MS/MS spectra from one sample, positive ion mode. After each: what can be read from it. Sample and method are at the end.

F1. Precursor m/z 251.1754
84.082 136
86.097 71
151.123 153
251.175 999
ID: The ion is C14H23N2O2+. (p = 0.91). Elutes at 108 s.
Possible structures for C14H24N2O3 [M+H-H2O]+ (probability): 16% tert-butyl 3-(cyclopropylcarbamoyl)piperidine-1-carboxylate, CC(C)(C)OC(=O)N1CCCC(C(=O)NC2CC2)C1 | 84% something else
Annotated peaks: 251.175: C14H23N2O2+ precursor | 151.123: C9H15N2+ | 86.097: C5H12N+ | 84.082: C5H10N+

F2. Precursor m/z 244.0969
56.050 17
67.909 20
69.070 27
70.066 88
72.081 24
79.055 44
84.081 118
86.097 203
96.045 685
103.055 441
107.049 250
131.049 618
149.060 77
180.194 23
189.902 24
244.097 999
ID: The ion is C14H14NO3+. (p = 0.94). Elutes at 128 s.
Possible structures for C14H14NO3 [M]+ (probability): 30% 2-(3-hydroxypyridin-1-ium-1-yl)-3-phenylpropanoate, O=C(O)C(Cc1ccccc1)[n+]1cccc(O)c1 | 70% something else
Annotated peaks: 244.097: C14H14NO3+ precursor | 149.060: C9H9O2+ (loss of C5H5NO) | 131.049: C9H7O+ | 107.049: C7H7O+ | 103.055: C8H7+ | 96.045: C5H6NO+ | 79.055: C6H7+ | 70.066: C4H8N+

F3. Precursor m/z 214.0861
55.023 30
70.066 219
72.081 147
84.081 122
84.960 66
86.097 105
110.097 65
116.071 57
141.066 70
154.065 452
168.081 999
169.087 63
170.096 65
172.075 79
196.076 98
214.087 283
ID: C13H12NO2+; most likely C13H11NO2 as [M+H]+. No structure assigned. (p = 0.72). Elutes at 131 s.
Annotated peaks: 214.087: C13H12NO2+ precursor | 196.076: C13H10NO+ (loss of H2O) | 172.075: C11H10NO+ (loss of C2H2O) | 170.096: C12H12N+ (loss of CO2) | 168.081: C12H10N+ (loss of CH2O2) | 154.065: C11H8N+ (loss of C2H4O2)

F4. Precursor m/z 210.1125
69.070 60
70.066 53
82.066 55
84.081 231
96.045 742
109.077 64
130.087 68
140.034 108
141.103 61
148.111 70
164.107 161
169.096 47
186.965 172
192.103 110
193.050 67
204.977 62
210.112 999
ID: The ion is C11H16NO3+. (p = 0.99). Elutes at 67 s.
Annotated peaks: 210.112: C11H16NO3+ precursor | 192.103: C11H14NO2+ (loss of H2O) | 164.107: C10H14NO+ (loss of CH2O2) | 148.111: C10H14N+ (loss of CH2O3) | 140.034: C6H6NO3+ (loss of C5H10) | 130.087: C6H12NO2+ (loss of C5H4O) | 96.045: C5H6NO+ | 84.081: C5H10N+ | 82.066: C5H8N+ | 70.066: C4H8N+ | 69.070: C5H9+

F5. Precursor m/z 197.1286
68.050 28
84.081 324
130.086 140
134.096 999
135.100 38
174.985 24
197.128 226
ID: The ion is C10H17N2O2+. Likely class: Carboxylic acids and derivatives. (p = 1.00). Elutes at 78 s.
Annotated peaks: 197.128: C10H17N2O2+ precursor | 134.096: C9H12N+ (loss of CH5NO2) | 130.086: C6H12NO2+ (loss of C4H5N) | 84.081: C5H10N+

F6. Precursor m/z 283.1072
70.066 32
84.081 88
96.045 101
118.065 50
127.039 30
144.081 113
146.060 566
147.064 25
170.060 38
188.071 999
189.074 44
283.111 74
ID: The ion is C16H15N2O3+. (p = 0.94). Elutes at 131 s.
Possible structures for C16H15N2O3 [M]+ (probability): 23% O=C(O)C(Cc1c[nH]c2ccccc12)[n+]1cccc(O)c1 (in silico) | 77% something else
Annotated peaks: 283.111: C16H15N2O3+ precursor | 188.071: C11H10NO2+ (loss of C5H5NO) | 146.060: C9H8NO+ | 144.081: C10H10N+ | 118.065: C8H8N+ | 96.045: C5H6NO+

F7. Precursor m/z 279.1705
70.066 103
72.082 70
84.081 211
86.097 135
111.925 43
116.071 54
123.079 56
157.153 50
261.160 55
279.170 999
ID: Tentative composition C15H23N2O3+. (p = 0.53). Elutes at 127 s.
Annotated peaks: 279.170: C15H23N2O3+ precursor | 261.160: C15H21N2O2+ (loss of H2O) | 116.071: C5H10NO2+ | 86.097: C5H12N+ | 84.081: C5H10N+ | 72.082: C4H10N+ | 70.066: C4H8N+

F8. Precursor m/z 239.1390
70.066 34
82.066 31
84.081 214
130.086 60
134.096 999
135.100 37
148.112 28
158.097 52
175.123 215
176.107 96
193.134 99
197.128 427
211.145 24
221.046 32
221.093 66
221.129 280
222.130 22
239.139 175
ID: C12H19N2O3+; most likely C12H18N2O3 as [M+H]+. No structure assigned. Likely class: Carboxylic acids and derivatives. (p = 0.98). Elutes at 132 s.
Possible structures for C12H18N2O3 [M+H]+ (probability): 13% CC(=O)NC(CCCCn1cccc1)C(=O)O (in silico) | 6% CC(=O)c1cccn1CCCCC(N)C(=O)O (in silico) | 81% something else
Annotated peaks: 239.139: C12H19N2O3+ precursor | 221.129: C12H17N2O2+ (loss of H2O) | 197.128: C10H17N2O2+ (loss of C2H2O) | 193.134: C11H17N2O+ (loss of CH2O2) | 176.107: C11H14NO+ (loss of CH5NO2) | 175.123: C11H15N2+ (loss of CH2O2 + H2O) | 158.097: C11H12N+ (loss of CH7NO3) | 134.096: C9H12N+ | 130.086: C6H12NO2+ | 84.081: C5H10N+

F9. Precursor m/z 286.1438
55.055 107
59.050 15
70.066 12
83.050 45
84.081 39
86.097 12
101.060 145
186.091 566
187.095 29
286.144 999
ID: The ion is C17H20NO3+. (p = 1.00). Elutes at 129 s.
Annotated peaks: 286.144: C17H20NO3+ precursor | 186.091: C12H12NO+ | 101.060: C5H9O2+ | 84.081: C5H10N+ | 83.050: C5H7O+ | 55.055: C4H7+

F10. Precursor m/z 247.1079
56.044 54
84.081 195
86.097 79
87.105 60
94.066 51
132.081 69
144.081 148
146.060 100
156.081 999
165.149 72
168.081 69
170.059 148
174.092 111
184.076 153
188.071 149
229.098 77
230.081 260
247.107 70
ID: C13H15N2O3+; most likely C13H14N2O3 as [M+H]+. No structure assigned. (p = 0.91). Elutes at 78 s.
Possible structures for C13H14N2O3 [M+H]+ (probability): 43% O=C(O)C1Cc2c([nH]c3ccccc23)C(CO)N1 | 4% 2-amino-5-(1H-indol-3-yl)-4-oxopentanoic acid, NC(CC(=O)Cc1c[nH]c2ccccc12)C(=O)O | 53% something else
Annotated peaks: 247.107: C13H15N2O3+ precursor | 230.081: C13H12NO3+ (loss of NH3) | 229.098: C13H13N2O2+ (loss of H2O) | 188.071: C11H10NO2+ (loss of C2H5NO) | 184.076: C12H10NO+ (loss of CH5NO2) | 174.092: C11H12NO+ (loss of C2H3NO2) | 168.081: C12H10N+ (loss of CH5NO3) | 156.081: C11H10N+ (loss of C2H5NO3) | 146.060: C9H8NO+ | 144.081: C10H10N+ | 132.081: C9H10N+ | 94.066: C6H8N+ | 84.081: C5H10N+

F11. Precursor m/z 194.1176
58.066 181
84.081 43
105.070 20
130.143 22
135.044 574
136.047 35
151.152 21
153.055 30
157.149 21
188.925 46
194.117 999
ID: The ion is C11H16NO2+. (p = 0.99). Elutes at 67 s.
Possible structures for C11H15NO2 [M+H]+ (probability): 8% 1,3-Benzodioxolylbutanamine, CCC(N)Cc1ccc2c(c1)OCO2 | 4% 3-[[ethyl(methyl)amino]methyl]benzoic acid, CCN(C)Cc1cccc(C(=O)O)c1 | 88% something else
Annotated peaks: 194.117: C11H16NO2+ precursor | 135.044: C8H7O2+ (loss of C3H9N) | 84.081: C5H10N+ | 58.066: C3H8N+

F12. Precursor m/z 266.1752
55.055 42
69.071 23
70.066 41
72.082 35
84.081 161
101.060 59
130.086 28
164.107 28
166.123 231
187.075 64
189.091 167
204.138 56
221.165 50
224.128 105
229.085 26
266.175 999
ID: The ion is C15H24NO3+. (p = 0.96). Elutes at 138 s.
Annotated peaks: 266.175: C15H24NO3+ precursor | 224.128: C12H18NO3+ (loss of C3H6) | 204.138: C13H18NO+ (loss of C2H6O2) | 189.091: C12H13O2+ (loss of C3H11NO) | 166.123: C10H16NO+ | 164.107: C10H14NO+ | 130.086: C6H12NO2+ | 101.060: C5H9O2+ | 84.081: C5H10N+ | 72.082: C4H10N+ | 70.066: C4H8N+ | 69.071: C5H9+ | 55.055: C4H7+

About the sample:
Organism: Rattus norvegicus
Mass spectrometer: Q Exactive
Study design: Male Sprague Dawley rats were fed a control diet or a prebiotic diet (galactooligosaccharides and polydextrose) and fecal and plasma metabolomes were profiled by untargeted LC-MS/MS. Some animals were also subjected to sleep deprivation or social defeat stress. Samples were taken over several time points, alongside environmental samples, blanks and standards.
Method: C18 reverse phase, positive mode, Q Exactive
Strain: Sprague Dawley
Treatment: control diet
Material: feces
Extract: methanol-water methanol-water (1:1)
Time: time point 1
Latitude and longitude as deposited: 42.06 N, 87.67 W
Title: ONR Primary - Stool and Plasma
MassIVE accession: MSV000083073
